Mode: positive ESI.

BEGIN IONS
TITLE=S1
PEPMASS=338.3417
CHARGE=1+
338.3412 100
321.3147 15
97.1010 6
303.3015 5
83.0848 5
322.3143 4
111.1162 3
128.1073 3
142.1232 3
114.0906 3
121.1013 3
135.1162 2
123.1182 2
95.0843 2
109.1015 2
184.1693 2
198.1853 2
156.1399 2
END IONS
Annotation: Ion C22H44NO+, likely [M+H]+ of C22H43NO; structure open. Confidence 0.97. RT = 8.3 min.
Peak assignments: 83.0848 = C6H11+; 95.0843 = C7H11+; 97.1010 = C7H13+; 109.1015 = C8H13+; 111.1162 = C8H15+; 114.0906 = C6H12NO+; 121.1013 = C9H13+; 128.1073 = C7H14NO+; 135.1162 = C10H15+; 184.1693 = C11H22NO+; 198.1853 = C12H24NO+; 321.3147 = C22H41O+ loss of NH3; 338.3412 = precursor

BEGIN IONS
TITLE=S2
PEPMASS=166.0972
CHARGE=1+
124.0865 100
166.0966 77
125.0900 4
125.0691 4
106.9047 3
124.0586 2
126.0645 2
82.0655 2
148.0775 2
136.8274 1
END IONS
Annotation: Ion C8H12N3O+, likely [M+H]+ of C8H11N3O; structure open. Likely class: Organonitrogen compounds. Confidence 0.99. RT = 11.0 min.
Chance of each structure for C8H11N3O [M+H]+: N-(4,6-dimethylpyrimidin-2-yl)acetamide, CC(=O)Nc1nc(C)cc(C)n1 (0.05); N-(2,5-dimethylpyrimidin-4-yl)acetamide, CC(=O)Nc1nc(C)ncc1C (in silico) (0.05); not listed (0.90)
Peak assignments: 124.0865 = C6H10N3+ loss of C2H2O; 166.0966 = precursor

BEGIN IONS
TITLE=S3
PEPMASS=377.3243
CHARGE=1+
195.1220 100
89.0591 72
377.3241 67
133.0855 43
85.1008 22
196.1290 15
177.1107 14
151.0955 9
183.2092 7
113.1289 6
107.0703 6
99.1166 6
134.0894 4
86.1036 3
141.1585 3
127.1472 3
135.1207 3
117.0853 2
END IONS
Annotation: Ion formula C21H45O5+; adduct and structure open. Confidence 1.00. RT = 6.8 min.
Peak assignments: 85.1008 = C6H13+; 99.1166 = C7H15+; 107.0703 = C4H11O3+; 151.0955 = C6H15O4+; 183.2092 = C13H27+; 195.1220 = C8H19O5+; 377.3241 = precursor

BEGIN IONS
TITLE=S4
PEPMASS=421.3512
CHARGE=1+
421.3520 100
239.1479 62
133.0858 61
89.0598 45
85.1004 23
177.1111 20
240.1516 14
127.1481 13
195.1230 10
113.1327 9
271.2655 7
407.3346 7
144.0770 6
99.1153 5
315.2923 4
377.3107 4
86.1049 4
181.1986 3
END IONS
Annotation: Ion C23H49O6+, likely [M+H]+ of C23H48O6; structure open. Confidence 0.94. RT = 6.6 min.
Chance of each structure for C23H48O6 [M+H]+: 2-[2-[2-[2-(2-tridecoxyethoxy)ethoxy]ethoxy]ethoxy]ethanol, CCCCCCCCCCCCCOCCOCCOCCOCCOCCO (0.46); CC(C)CC(C)CC(C)CC(C)COCCOCCOCCOCCOCCO (0.04); CC(C)CC(C)CCCC(C)CCOCCOCCOCCOCCOCCO (0.03); not listed (0.47)
Peak assignments: 85.1004 = C6H13+; 113.1327 = C8H17+; 127.1481 = C9H19+; 195.1230 = C8H19O5+; 239.1479 = C10H23O6+; 407.3346 = C22H47O6+ loss of CH2; 421.3520 = precursor

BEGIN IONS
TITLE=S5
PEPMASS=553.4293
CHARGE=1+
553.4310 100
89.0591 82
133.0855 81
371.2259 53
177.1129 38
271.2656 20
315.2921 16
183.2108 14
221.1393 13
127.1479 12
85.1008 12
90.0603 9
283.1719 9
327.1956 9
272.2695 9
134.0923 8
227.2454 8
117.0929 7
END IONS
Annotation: Ion C29H61O9+, likely [M+H]+ of C29H60O9; structure open. Confidence 0.96. RT = 6.7 min.
Chance of each structure for C29H60O9 [M+H]+: CCCCCCCCCCCCCOCCOCCOCCOCCOCCOCCOCCOCCO (0.36); CC(C)CCCCCCCCCCOCCOCCOCCOCCOCCOCCOCCOCCO (0.05); not listed (0.59)
Peak assignments: 85.1008 = C6H13+; 89.0591 = C4H9O2+; 127.1479 = C9H19+; 133.0855 = C6H13O3+; 183.2108 = C13H27+; 371.2259 = C16H35O9+; 553.4310 = precursor

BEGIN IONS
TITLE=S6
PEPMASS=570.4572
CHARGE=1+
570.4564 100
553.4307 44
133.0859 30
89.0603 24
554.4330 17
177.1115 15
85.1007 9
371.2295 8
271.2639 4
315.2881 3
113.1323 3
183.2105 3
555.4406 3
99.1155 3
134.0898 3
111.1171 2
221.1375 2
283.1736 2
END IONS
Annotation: Ion C29H64NO9+, likely [M+NH4]+ of C29H60O9; structure open. Likely class: Organooxygen compounds. Confidence 0.96. RT = 6.5 min.
Chance of each structure for C29H60O9 [M+NH4]+: CCCCCCCCCCCCCOCCOCCOCCOCCOCCOCCOCCOCCO (0.33); CC(C)CCCCCCCCCCOCCOCCOCCOCCOCCOCCOCCOCCO (0.07); not listed (0.60)
Peak assignments: 85.1007 = C6H13+; 89.0603 = C4H9O2+; 99.1155 = C7H15+; 111.1171 = C8H15+; 113.1323 = C8H17+; 133.0859 = C6H13O3+; 177.1115 = C8H17O4+; 183.2105 = C13H27+; 221.1375 = C10H21O5+; 283.1736 = C12H27O7+; 553.4307 = C29H61O9+ loss of NH3; 570.4564 = precursor

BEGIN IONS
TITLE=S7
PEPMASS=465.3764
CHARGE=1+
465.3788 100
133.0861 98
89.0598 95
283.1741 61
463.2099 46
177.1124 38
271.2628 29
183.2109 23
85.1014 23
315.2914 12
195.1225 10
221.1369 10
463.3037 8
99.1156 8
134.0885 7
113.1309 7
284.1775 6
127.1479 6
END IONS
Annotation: Ion C25H53O7+, likely [M+H]+ of C25H52O7; structure open. Confidence 0.97. RT = 6.8 min.
Chance of each structure for C25H52O7 [M+H]+: CCCCCCCCCCCCCOCCOCCOCCOCCOCCOCCO (0.34); CC(C)CCCCCCCCCCOCCOCCOCCOCCOCCOCCO (0.13); not listed (0.53)
Peak assignments: 85.1014 = C6H13+; 99.1156 = C7H15+; 127.1479 = C9H19+; 183.2109 = C13H27+; 195.1225 = C8H19O5+; 271.2628 = C17H35O2+; 283.1741 = C12H27O7+; 465.3788 = precursor

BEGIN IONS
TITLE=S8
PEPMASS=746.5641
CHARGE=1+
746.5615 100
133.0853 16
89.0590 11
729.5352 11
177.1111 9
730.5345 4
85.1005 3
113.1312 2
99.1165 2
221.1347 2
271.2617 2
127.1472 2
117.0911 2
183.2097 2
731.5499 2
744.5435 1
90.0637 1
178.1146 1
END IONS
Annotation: Ion C37H80NO13+, likely [M+NH4]+ of C37H76O13; structure open. Confidence 0.95. RT = 6.6 min.
Chance of each structure for C37H76O13 [M+NH4]+: CCCCCCCCCCCCCOCCOCCOCCOCCOCCOCCOCCOCCOCCOCCOCCOCCO (0.34); CC(C)CCCCCCCCCCOCCOCCOCCOCCOCCOCCOCCOCCOCCOCCOCCOCCO (0.06); not listed (0.60)
Peak assignments: 85.1005 = C6H13+; 89.0590 = C4H9O2+; 99.1165 = C7H15+; 113.1312 = C8H17+; 117.0911 = C6H13O2+; 127.1472 = C9H19+; 133.0853 = C6H13O3+; 177.1111 = C8H17O4+; 183.2097 = C13H27+; 271.2617 = C17H35O2+; 729.5352 = C37H77O13+ loss of NH3; 746.5615 = precursor

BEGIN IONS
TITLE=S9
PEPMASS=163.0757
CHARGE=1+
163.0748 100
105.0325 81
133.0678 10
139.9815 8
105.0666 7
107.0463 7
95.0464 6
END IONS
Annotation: Ion formula C10H11O2+; adduct and structure open. Confidence 1.00. RT = 11.9 min.
Chance of each structure for C10H10O2 [M+H]+: Allyl benzoate, C=CCOC(=O)c1ccccc1 (0.29); Benzoylacetone, CC(=O)CC(=O)c1ccccc1 (0.17); not listed (0.54)
Peak assignments: 105.0325 = C7H5O+ loss of C3H6O; 163.0748 = precursor

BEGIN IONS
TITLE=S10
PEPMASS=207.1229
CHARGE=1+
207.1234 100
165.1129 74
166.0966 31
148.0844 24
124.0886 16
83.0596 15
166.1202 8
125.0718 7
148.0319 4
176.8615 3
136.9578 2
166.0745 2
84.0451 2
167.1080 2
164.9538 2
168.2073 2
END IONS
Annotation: Ion formula C10H15N4O+; adduct and structure open. Confidence 0.92. RT = 9.6 min.
Peak assignments: 83.0596 = C4H7N2+; 165.1129 = C8H13N4+ loss of C2H2O; 166.0966 = C8H12N3O+ loss of C2H3N; 166.1202 = C8H14N4+•; 207.1234 = precursor

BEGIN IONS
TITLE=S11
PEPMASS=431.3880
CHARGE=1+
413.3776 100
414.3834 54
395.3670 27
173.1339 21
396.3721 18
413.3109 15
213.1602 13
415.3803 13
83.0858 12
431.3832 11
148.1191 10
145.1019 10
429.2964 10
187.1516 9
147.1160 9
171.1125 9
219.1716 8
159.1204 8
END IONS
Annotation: Ion formula C29H51O2+; adduct and structure open. Confidence 0.98. RT = 7.8 min.
Peak assignments: 83.0858 = C6H11+; 147.1160 = C11H15+; 395.3670 = C29H47+ loss of 2 H2O; 413.3776 = C29H49O+ loss of H2O; 414.3834 = C29H50O+•; 431.3832 = precursor

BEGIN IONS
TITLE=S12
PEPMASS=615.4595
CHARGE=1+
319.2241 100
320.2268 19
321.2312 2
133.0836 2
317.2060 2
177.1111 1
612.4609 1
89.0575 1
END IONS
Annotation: Ion formula C36H64NaO6+; adduct and structure open. Likely class: Fatty Acyls. Confidence 0.96. RT = 6.3 min.
Peak assignments: 319.2241 = C18H32NaO3+

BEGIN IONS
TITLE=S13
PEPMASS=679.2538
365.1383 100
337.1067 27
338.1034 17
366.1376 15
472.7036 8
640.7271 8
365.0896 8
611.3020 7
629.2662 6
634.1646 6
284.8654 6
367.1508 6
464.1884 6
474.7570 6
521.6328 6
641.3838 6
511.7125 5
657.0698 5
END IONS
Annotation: Unassigned. RT = 11.5 min

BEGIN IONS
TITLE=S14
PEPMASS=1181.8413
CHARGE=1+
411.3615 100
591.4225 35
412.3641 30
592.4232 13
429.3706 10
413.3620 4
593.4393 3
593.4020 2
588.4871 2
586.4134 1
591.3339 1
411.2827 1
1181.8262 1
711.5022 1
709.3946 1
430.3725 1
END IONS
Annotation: Ion formula C70H117O14+; adduct and structure open. Confidence 0.92. RT = 7.1 min.
Chance of each structure for C35H58O7 [2M+H]+: CCC(CCC(C)C1CCC2C3C(=O)C=C4CC(OC5OC(CO)C(O)C(O)C5O)CCC4(C)C3CCC12C)C(C)C (0.30); not listed (0.70)
Peak assignments: 411.3615 = C29H47O+; 429.3706 = C29H49O2+; 1181.8262 = precursor

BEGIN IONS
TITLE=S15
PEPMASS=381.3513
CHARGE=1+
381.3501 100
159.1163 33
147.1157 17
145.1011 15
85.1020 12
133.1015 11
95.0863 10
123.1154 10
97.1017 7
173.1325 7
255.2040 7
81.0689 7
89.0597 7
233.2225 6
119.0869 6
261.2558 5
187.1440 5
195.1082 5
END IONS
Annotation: Ion formula C28H45+; adduct and structure open. Likely class: Steroids and steroid derivatives. Confidence 0.92. RT = 6.8 min.
Peak assignments: 81.0689 = C6H9+; 97.1017 = C7H13+; 123.1154 = C9H15+; 133.1015 = C10H13+; 145.1011 = C11H13+; 147.1157 = C11H15+; 159.1163 = C12H15+; 173.1325 = C13H17+; 261.2558 = C19H33+; 381.3501 = precursor

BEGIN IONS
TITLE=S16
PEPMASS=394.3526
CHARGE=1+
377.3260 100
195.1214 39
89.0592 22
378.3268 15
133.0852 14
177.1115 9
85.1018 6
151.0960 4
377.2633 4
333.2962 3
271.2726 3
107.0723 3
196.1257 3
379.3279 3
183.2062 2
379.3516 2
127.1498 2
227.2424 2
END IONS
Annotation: Ion C21H48NO5+, likely [M+NH4]+ of C21H44O5; structure open. Likely class: Organooxygen compounds. Confidence 0.98. RT = 6.8 min.
Chance of each structure for C21H44O5 [M+NH4]+: 2-[2-[2-(2-tridecoxyethoxy)ethoxy]ethoxy]ethanol, CCCCCCCCCCCCCOCCOCCOCCOCCO (0.24); 2-[2-[2-[2-(11-methyldodecoxy)ethoxy]ethoxy]ethoxy]ethanol, CC(C)CCCCCCCCCCOCCOCCOCCOCCO (0.10); CCCCCCCCCC(C)CCOCCOCCOCCOCCO (in silico) (0.03); not listed (0.63)
Peak assignments: 85.1018 = C6H13+; 151.0960 = C6H15O4+; 195.1214 = C8H19O5+; 377.3260 = C21H45O5+ loss of NH3

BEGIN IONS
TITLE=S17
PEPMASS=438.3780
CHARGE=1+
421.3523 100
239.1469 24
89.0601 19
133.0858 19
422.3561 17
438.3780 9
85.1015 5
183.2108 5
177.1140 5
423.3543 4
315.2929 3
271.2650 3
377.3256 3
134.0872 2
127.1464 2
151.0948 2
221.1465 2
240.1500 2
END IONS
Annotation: Ion C23H52NO6+, likely [M+NH4]+ of C23H48O6; structure open. Confidence 0.97. RT = 6.7 min.
Chance of each structure for C23H48O6 [M+NH4]+: 2-[2-[2-[2-(2-tridecoxyethoxy)ethoxy]ethoxy]ethoxy]ethanol, CCCCCCCCCCCCCOCCOCCOCCOCCOCCO (0.37); CCCCCCCCCCC(C)COCCOCCOCCOCCOCCO (in silico) (0.03); not listed (0.60)
Peak assignments: 85.1015 = C6H13+; 183.2108 = C13H27+; 421.3523 = C23H49O6+ loss of NH3; 438.3780 = precursor

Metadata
Organism: Homo sapiens
Mass spectrometer: maXis
Material: feces
Dataset: Danone fermentation study
Accession: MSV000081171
